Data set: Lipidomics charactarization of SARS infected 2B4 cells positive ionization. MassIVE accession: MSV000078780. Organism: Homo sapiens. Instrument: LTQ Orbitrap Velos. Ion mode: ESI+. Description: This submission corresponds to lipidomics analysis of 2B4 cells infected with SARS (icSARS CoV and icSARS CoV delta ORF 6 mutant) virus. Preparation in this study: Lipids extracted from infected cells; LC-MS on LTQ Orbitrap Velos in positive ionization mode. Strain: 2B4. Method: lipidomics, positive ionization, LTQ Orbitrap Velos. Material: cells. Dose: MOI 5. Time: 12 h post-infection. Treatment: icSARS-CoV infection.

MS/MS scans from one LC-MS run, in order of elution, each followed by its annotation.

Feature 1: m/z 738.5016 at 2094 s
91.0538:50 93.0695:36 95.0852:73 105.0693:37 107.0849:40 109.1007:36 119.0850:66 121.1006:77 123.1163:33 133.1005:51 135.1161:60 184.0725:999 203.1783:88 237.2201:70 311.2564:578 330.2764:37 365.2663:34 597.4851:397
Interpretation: The ion is C41H73NO8P+. Confidence 1.00.
Peaks: m/z 91.0538 C7H7+; m/z 95.0852 C7H11+; m/z 119.0850 C9H11+; m/z 121.1006 C9H13+; m/z 133.1005 C10H13+; m/z 135.1161 C10H15+; m/z 184.0725 C5H15NO4P+; m/z 203.1783 C15H23+; m/z 237.2201 C16H29O+; m/z 311.2564 C19H35O3+; m/z 597.4851 C39H65O4+

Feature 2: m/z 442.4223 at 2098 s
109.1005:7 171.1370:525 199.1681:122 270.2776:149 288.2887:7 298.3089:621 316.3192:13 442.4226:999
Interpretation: The ion is C27H56NO3+. Confidence 0.96.
Peaks: m/z 171.1370 C10H19O2+; m/z 199.1681 C12H23O2+; m/z 270.2776 C17H36NO+; m/z 298.3089 C19H40NO+; m/z 442.4226 C27H56NO3+ (precursor)

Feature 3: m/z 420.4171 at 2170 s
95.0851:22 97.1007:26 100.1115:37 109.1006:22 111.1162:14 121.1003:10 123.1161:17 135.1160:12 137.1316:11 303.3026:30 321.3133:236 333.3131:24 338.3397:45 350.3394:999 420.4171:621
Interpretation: Likely formula C28H53NO ([M+H]+, ion C28H54NO+). Confidence 0.73.
Peaks: m/z 321.3133 C22H41O+; m/z 338.3397 C22H44NO+; m/z 350.3394 C23H44NO+; m/z 420.4171 C28H54NO+ (precursor)
